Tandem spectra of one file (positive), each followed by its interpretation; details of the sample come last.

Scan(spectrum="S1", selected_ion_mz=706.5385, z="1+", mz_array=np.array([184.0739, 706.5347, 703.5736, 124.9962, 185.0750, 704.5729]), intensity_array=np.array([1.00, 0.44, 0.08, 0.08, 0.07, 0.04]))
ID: Fragments are those of a phosphatidylcholine. Mass fits PC 30:0, C38H76NO8P, as [M+H]+. Only the total of carbons and double bonds is known. Eluted at 9.3 min.

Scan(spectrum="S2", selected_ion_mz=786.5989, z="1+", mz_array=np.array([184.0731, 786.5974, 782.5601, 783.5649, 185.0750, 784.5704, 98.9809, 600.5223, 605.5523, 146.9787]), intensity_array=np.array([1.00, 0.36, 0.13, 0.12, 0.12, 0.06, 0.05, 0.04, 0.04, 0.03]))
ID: The ion is C44H85NO8P+. Likely class: Glycerophospholipids. Eluted at 9.6 min.

Scan(spectrum="S3", selected_ion_mz=326.3809, z="1+", mz_array=np.array([326.3804, 186.2224, 187.2251, 184.2051]), intensity_array=np.array([1.00, 0.30, 0.04, 0.03]), annotation=["C22H48N+ precursor", "C12H28N+", "", "C12H26N+"])
ID: Didecyl-dimethylammonium, CCCCCCCCCC[N+](C)(C)CCCCCCCCCC or a close isomer (C22H48N, [M]+). Likely class: Organonitrogen compounds. Eluted at 9.2 min.
Candidates for C22H48N [M]+, with the chance of each: 96% Didecyl-dimethylammonium, CCCCCCCCCC[N+](C)(C)CCCCCCCCCC | 4% other

Scan(spectrum="S4", selected_ion_mz=728.5154, z="1+", mz_array=np.array([184.0731, 146.9826, 523.4833]), intensity_array=np.array([1.00, 0.12, 0.03]), annotation=["", "C2H5NaO4P+", ""])
ID: The ion is C38H76NNaO8P+. Likely class: Glycerophospholipids. This ion alone may not settle the call. Eluted at 9.4 min.

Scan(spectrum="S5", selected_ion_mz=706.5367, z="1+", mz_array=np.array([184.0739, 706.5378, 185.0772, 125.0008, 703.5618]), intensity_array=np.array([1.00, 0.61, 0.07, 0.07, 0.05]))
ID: C38H77NO8P+; most likely C38H76NO8P as [M+H]+. No structure assigned. Likely class: Glycerophospholipids. Eluted at 8.8 min.

Scan(spectrum="S6", selected_ion_mz=758.5696, z="1+", mz_array=np.array([184.0739, 758.5715, 756.5552, 755.5436, 146.9816, 125.0003, 185.0761, 104.1072, 754.5336]), intensity_array=np.array([1.00, 0.28, 0.08, 0.07, 0.07, 0.07, 0.06, 0.05, 0.04]), annotation=["", "C42H81NO8P+ precursor", "", "", "", "", "", "C5H14NO+", ""])
ID: [M+H]+ of PC 34:2, C42H80NO8P. Eluted at 9.3 min.

Scan(spectrum="S7", selected_ion_mz=410.3483, z="1+", mz_array=np.array([393.3208, 239.1487, 394.3244, 177.1117, 133.0846, 410.3489, 221.1348, 151.0976, 243.2326, 155.1762]), intensity_array=np.array([1.00, 0.33, 0.24, 0.20, 0.15, 0.14, 0.06, 0.06, 0.06, 0.05]), annotation=["C21H45O6+ loss of NH3", "C10H23O6+", "", "", "", "C21H48NO6+ precursor", "", "C6H15O4+", "", ""])
ID: C21H48NO6+; most likely C21H44O6 as [M+NH4]+. No structure assigned. Likely class: Organooxygen compounds. Eluted at 8.6 min.
Candidates for C21H44O6 [M+NH4]+, with the chance of each: 45% 2-[2-[2-[2-(2-undecoxyethoxy)ethoxy]ethoxy]ethoxy]ethanol, CCCCCCCCCCCOCCOCCOCCOCCOCCO | 9% CC(C)CCCCCCCCOCCOCCOCCOCCOCCO | 7% CCC(C)CCCCCCCOCCOCCOCCOCCOCCO | 4% CCCCCCCC(C)CCOCCOCCOCCOCCOCCO | 35% other

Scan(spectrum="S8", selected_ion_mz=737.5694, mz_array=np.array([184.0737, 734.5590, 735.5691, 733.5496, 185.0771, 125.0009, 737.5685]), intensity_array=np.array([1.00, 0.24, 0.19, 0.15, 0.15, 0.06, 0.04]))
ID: Unassigned. Eluted at 9.8 min.

Scan(spectrum="S9", selected_ion_mz=366.3224, z="1+", mz_array=np.array([349.2953, 195.1227, 350.2989, 133.0860, 177.1125, 243.2319, 196.1220, 199.2048, 197.1233, 287.2523]), intensity_array=np.array([1.00, 0.40, 0.19, 0.16, 0.12, 0.06, 0.06, 0.05, 0.05, 0.05]), annotation=["C19H41O5+ loss of NH3", "C8H19O5+", "", "", "", "", "", "C13H27O+", "", ""])
ID: C19H44NO5+; most likely C19H40O5 as [M+NH4]+. No structure assigned. Likely class: Organooxygen compounds. Eluted at 8.6 min.
Candidates for C19H40O5 [M+NH4]+, with the chance of each: 16% 2-[2-[2-(2-undecoxyethoxy)ethoxy]ethoxy]ethanol, CCCCCCCCCCCOCCOCCOCCOCCO | 6% 2-[2-[2-[2-(9-methyldecoxy)ethoxy]ethoxy]ethoxy]ethanol, CC(C)CCCCCCCCOCCOCCOCCOCCO | 4% 2-[2-[2-[2-(8-methyldecoxy)ethoxy]ethoxy]ethoxy]ethanol, CCC(C)CCCCCCCOCCOCCOCCOCCO | 74% other

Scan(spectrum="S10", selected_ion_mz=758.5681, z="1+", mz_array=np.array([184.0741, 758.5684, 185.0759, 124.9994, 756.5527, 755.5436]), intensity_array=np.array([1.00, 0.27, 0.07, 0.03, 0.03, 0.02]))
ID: Level 3: PC 34:2 | C42H80NO8P | [M+H]+. Only the total of carbons and double bonds is known. Eluted at 9.7 min.

Scan(spectrum="S11", selected_ion_mz=546.3543, z="1+", mz_array=np.array([546.3542, 487.2786, 104.1073, 146.9801, 488.2844, 341.3084, 342.3059, 543.3316, 529.3710, 105.1095]), intensity_array=np.array([1.00, 0.39, 0.13, 0.12, 0.11, 0.10, 0.06, 0.05, 0.04, 0.04]), annotation=["C26H54NNaO7P+ precursor", "C23H45NaO7P+ loss of C3H9N", "C5H14NO+", "", "", "", "", "", "", ""])
ID: Tentative: LPC 18:0 (C26H54NO7P, [M+Na]+). Branching and the place of the chain on the backbone are not determined. Class: lysophosphatidylcholine. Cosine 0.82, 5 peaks. Eluted at 8.8 min.

Scan(spectrum="S12", selected_ion_mz=524.3728, z="1+", mz_array=np.array([184.0743, 524.3722, 104.1073, 125.0004, 185.0764, 506.3588, 341.3018, 166.0644]), intensity_array=np.array([1.00, 0.87, 0.16, 0.13, 0.05, 0.05, 0.03, 0.03]), annotation=["", "C26H55NO7P+ precursor", "C5H14NO+", "", "", "C26H53NO6P+ loss of H2O", "", ""])
ID: lysophosphatidylcholine; LPC 18:0; C26H54NO7P; [M+H]+. Eluted at 8.8 min.

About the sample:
Species: Homo sapiens
Mass spectrometer: maXis
Study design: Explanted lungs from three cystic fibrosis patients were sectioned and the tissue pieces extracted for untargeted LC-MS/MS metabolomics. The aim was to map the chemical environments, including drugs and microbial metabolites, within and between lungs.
Sample: material: lung tissue; clinical group: cystic fibrosis; extract: ethyl acetate:methanol:water 2:2:1
Data set: Cystic Fibrosis Human lung tissue
Accession: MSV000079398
